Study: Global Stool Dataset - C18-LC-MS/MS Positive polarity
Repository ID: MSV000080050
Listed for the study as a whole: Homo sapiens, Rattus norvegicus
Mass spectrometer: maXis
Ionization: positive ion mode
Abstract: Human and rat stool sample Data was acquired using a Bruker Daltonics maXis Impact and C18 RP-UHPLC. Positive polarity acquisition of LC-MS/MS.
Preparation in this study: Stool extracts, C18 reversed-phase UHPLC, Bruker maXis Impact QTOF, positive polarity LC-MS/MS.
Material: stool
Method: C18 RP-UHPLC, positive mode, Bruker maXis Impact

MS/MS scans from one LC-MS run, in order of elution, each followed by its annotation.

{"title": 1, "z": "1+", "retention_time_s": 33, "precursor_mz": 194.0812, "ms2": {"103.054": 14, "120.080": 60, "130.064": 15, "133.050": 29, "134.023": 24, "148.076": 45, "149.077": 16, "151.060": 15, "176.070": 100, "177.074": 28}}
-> Ion C10H12NO3+, likely [M+H]+ of C10H11NO3; structure open.

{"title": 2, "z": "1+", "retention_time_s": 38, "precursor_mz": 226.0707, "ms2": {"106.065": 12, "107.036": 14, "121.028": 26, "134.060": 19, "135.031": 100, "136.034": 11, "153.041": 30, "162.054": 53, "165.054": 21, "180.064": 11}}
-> Ion C10H12NO5+, likely [M+H]+ of C10H11NO5; structure open.
Structure candidates for C10H11NO5 [M+H]+, most likely first: CC(Nc1c(O)cccc1C(=O)O)C(=O)O (0.18); CC(Nc1cc(C(=O)O)ccc1O)C(=O)O (0.08); 5-[[(1S)-1-carboxyethyl]amino]-2-hydroxybenzoic acid, CC(Nc1ccc(O)c(C(=O)O)c1)C(=O)O (0.05); other (0.69)

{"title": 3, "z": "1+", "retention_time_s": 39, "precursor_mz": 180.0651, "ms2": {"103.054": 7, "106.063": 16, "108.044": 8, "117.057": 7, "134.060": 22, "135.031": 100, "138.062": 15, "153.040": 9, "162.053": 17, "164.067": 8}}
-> Assigned ions: 162.053 C9H8NO2+, 134.060 C8H8NO+, 108.044 C6H6NO+, 106.063 C7H8N+, 103.054 C8H7+. The ion is C9H10NO3+.

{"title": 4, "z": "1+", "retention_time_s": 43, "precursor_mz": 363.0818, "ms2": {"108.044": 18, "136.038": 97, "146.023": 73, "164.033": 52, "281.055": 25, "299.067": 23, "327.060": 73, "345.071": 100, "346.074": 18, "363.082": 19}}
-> Peaks explained: 345.071 C16H13N2O7+, 327.060 C16H11N2O6+, 299.067 C15H11N2O5+, 281.055 C15H9N2O4+, 164.033 C8H6NO3+, 136.038 C7H6NO2+. Tentative composition C16H15N2O8+.

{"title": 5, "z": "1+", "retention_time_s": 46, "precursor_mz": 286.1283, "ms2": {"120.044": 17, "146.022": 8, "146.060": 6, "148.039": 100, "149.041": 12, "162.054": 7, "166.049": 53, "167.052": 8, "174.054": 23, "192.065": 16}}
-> Ion C13H20NO6+, likely [M+H]+ of C13H19NO6; structure open. Likely class: Benzene and substituted derivatives.

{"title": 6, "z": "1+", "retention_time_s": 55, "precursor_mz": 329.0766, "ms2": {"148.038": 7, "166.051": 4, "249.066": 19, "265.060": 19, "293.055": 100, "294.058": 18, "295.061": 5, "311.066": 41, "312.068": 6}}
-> Ion C16H13N2O6+, likely [M+H]+ of C16H12N2O6; structure open.
Structure candidates for C16H12N2O6 [M+H]+, most likely first: Actinocin, Cc1c2oc3c(C)ccc(C(=O)O)c3nc-2c(C(=O)O)c(N)c1=O (0.11); other (0.89)

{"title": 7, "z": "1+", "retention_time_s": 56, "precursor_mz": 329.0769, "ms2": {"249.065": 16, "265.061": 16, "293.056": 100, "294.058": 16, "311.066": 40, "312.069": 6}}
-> Fragment formulas: 311.066 C16H11N2O5+, 293.056 C16H9N2O4+. Ion C16H13N2O6+, likely [M+H]+ of C16H12N2O6; structure open.
Structure candidates for C16H12N2O6 [M+H]+, most likely first: Actinocin, Cc1c2oc3c(C)ccc(C(=O)O)c3nc-2c(C(=O)O)c(N)c1=O (0.11); other (0.89)

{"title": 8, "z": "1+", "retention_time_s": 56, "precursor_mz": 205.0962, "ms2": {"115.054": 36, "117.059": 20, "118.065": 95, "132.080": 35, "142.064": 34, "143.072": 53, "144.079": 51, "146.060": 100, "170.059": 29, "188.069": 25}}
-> Putatively Tryptophan (C11H12N2O2, [M+H]+): NC(Cc1c[nH]c2ccccc12)C(=O)O A positional isomer or stereoisomer could give the same spectrum.

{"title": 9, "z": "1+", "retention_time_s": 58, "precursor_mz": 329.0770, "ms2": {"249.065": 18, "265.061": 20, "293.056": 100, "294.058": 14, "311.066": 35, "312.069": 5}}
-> Ion C16H13N2O6+, likely [M+H]+ of C16H12N2O6; structure open.
Structure candidates for C16H12N2O6 [M+H]+, most likely first: Actinocin, Cc1c2oc3c(C)ccc(C(=O)O)c3nc-2c(C(=O)O)c(N)c1=O (0.11); other (0.89)

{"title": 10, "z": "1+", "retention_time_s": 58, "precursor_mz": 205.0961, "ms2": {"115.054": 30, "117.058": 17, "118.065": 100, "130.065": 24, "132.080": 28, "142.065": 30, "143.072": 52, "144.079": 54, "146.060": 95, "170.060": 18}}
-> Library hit: Tryptophan; C11H12N2O2; [M+H]+; O=C(O)C(N)Cc1c[nH]c2ccccc12.

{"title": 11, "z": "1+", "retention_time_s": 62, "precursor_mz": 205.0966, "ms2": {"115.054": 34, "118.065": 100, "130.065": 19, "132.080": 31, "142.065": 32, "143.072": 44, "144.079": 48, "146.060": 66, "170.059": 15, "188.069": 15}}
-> Main product ions: 146.060 C9H8NO+, 144.079 C10H10N+, 142.065 C10H8N+, 132.080 C9H10N+, 118.065 C8H8N+, 115.054 C9H7+. Neutral formula C11H12N2O2 ([M+H]+); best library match Tryptophan, SMILES [nH]1cc(CC(N)C(=O)O)c2ccccc12. No standard was run, so an isomer is possible. Class: Indoles and derivatives.

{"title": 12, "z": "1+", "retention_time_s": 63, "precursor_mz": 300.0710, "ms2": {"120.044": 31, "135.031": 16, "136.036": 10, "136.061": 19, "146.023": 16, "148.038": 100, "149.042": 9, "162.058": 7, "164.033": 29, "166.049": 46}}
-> Ion C12H14NO8+, likely [M+H]+ of C12H13NO8; structure open.
Structure candidates for C12H13NO8 [M+H]+, most likely first: O=C(O)c1cccc(O)c1NC(CC(O)C(=O)O)C(=O)O (in silico) (0.14); O=C(O)c1ccc(O)c(NC(CC(O)C(=O)O)C(=O)O)c1 (in silico) (0.07); other (0.79)

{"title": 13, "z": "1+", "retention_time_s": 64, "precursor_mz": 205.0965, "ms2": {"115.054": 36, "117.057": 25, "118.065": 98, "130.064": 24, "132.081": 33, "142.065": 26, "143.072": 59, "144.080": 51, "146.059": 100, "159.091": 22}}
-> [M+H]+ of Tryptophan (C11H12N2O2); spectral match. C(c1c[nH]c2ccccc12)C(N)C(=O)O Stereochemistry is not determined.

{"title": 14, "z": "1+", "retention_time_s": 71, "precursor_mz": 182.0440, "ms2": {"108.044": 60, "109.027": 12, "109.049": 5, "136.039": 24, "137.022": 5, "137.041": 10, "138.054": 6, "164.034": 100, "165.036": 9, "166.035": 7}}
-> Fragments: 164.034 C8H6NO3+, 108.044 C6H6NO+. Ion C8H8NO4+, likely [M+H]+ of C8H7NO4; structure open.
Structure candidates for C8H7NO4 [M+H]+, most likely first: 3-Aminophthalic acid, Nc1cccc(C(=O)O)c1C(=O)O (0.20); 1H-azepine-2,5-dicarboxylic acid, O=C(O)C1=CC=C(C(=O)O)NC=C1 (0.04); other (0.76)

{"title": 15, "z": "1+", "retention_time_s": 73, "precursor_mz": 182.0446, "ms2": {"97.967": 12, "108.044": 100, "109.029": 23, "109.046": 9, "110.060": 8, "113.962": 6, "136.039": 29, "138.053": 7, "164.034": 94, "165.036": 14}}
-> Main product ions: 164.034 C8H6NO3+, 136.039 C7H6NO2+, 109.029 C6H5O2+, 108.044 C6H6NO+. The ion is C8H8NO4+.

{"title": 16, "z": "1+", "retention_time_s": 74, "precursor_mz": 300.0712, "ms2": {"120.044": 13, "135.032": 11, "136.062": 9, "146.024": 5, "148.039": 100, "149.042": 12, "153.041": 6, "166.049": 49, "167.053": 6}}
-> Ion C12H14NO8+, likely [M+H]+ of C12H13NO8; structure open.

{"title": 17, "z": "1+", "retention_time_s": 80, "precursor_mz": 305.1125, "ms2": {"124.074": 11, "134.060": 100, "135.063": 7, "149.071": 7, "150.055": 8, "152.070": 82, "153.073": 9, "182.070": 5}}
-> Ion C15H17N2O5+, likely [M+H]+ of C15H16N2O5; structure open. Likely class: Pyridines and derivatives.

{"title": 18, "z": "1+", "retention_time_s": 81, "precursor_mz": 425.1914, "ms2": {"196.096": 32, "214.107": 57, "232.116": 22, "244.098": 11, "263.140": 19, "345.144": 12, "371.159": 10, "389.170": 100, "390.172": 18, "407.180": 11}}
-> Ion C20H29N2O8+, likely [M+H]+ of C20H28N2O8; structure open. Likely class: Carboxylic acids and derivatives.
Structure candidates for C20H28N2O8 [M+H]+, most likely first: O=C(O)C(Cc1ccccc1)NC(=O)C1CCCN1CC(=O)C(O)C(O)C(O)CO (in silico) (0.18); O=C(O)C(Cc1ccccc1)NC(=O)C1CCCN1CC1(O)OC(CO)C(O)C1O (in silico) (0.06); other (0.76)

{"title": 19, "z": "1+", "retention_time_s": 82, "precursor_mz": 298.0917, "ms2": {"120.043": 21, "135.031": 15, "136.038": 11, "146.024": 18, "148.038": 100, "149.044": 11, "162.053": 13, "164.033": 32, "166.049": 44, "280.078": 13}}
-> Assigned ions: 280.078 C13H14NO6+, 166.049 C8H8NO3+, 164.033 C8H6NO3+, 162.053 C9H8NO2+, 148.038 C8H6NO2+, 120.043 C7H6NO+. The ion is C13H16NO7+.

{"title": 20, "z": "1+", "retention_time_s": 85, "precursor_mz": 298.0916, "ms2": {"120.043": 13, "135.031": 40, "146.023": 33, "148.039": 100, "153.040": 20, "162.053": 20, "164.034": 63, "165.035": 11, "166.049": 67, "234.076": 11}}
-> The ion is C13H16NO7+.

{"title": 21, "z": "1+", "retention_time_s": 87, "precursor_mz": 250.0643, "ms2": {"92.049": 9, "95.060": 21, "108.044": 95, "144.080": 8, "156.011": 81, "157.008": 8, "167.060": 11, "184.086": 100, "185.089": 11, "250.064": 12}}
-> Fragment formulas: 184.086 C11H10N3+, 108.044 C6H6NO+. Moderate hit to Sulfapyridine, Nc1ccc(S(=O)(=O)Nc2ccccn2)cc1; C11H11N3O2S as [M+H]+. The formula is firmer than the structure.

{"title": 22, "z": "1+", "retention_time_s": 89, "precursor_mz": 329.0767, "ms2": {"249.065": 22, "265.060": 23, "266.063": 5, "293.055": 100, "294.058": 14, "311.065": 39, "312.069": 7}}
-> Ion C16H13N2O6+, likely [M+H]+ of C16H12N2O6; structure open.
Structure candidates for C16H12N2O6 [M+H]+, most likely first: Actinocin, Cc1c2oc3c(C)ccc(C(=O)O)c3nc-2c(C(=O)O)c(N)c1=O (0.11); other (0.89)

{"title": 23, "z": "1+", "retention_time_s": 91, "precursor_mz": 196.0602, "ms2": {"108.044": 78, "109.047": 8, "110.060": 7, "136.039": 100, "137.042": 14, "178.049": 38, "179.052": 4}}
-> C9H9NO4, [M+H]+: N-Acetyl Mesalazine or an isomer (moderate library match). CC(=O)Nc1ccc(O)c(C(=O)O)c1. Belongs to Benzenoids > Benzene and substituted derivatives.

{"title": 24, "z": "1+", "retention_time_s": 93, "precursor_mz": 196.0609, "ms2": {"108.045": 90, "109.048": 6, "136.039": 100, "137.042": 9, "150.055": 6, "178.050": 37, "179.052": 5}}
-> Tentative: N-Acetyl Mesalazine (C9H9NO4, [M+H]+), CC(=O)Nc1ccc(O)c(C(=O)O)c1, or a close isomer.

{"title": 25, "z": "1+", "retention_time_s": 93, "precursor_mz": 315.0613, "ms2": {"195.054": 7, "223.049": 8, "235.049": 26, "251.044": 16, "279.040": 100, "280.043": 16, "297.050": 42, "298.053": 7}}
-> Ion C15H11N2O6+, likely [M+H]+ of C15H10N2O6; structure open.

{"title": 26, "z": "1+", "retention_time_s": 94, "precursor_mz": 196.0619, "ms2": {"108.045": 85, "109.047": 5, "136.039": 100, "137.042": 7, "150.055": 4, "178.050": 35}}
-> C9H9NO4, [M+H]+: N-Acetyl Mesalazine or an isomer (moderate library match). CC(=O)Nc1ccc(O)c(C(=O)O)c1. (Benzenoids / Benzene and substituted derivatives)

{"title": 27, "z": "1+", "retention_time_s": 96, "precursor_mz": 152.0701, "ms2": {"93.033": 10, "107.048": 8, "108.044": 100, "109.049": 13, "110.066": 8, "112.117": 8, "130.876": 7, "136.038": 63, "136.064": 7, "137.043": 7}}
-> The ion is C8H10NO2+.

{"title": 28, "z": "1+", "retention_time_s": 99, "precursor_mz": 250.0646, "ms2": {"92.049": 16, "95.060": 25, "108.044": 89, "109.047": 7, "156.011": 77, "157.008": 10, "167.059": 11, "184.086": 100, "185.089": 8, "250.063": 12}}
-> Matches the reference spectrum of Sulfapyridine. Formula C11H11N3O2S, ion [M+H]+, structure Nc1ccc(S(=O)(=O)Nc2ccccn2)cc1. A positional isomer or stereoisomer could give the same spectrum.

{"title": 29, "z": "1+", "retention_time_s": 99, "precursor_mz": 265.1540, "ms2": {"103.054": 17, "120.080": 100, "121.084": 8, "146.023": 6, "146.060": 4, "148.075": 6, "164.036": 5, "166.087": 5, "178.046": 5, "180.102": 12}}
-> Assigned ions: 120.080 C8H10N+, 103.054 C8H7+. Ion C14H21N2O3+, likely [M+H]+ of C14H20N2O3; structure open. Likely class: Carboxylic acids and derivatives.

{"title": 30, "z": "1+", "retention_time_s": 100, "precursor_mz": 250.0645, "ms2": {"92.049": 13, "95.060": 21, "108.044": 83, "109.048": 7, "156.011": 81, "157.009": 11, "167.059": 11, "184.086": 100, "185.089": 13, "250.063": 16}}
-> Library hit: Sulfapyridine; C11H11N3O2S; [M+H]+; Nc1ccc(S(=O)(=O)Nc2ccccn2)cc1.
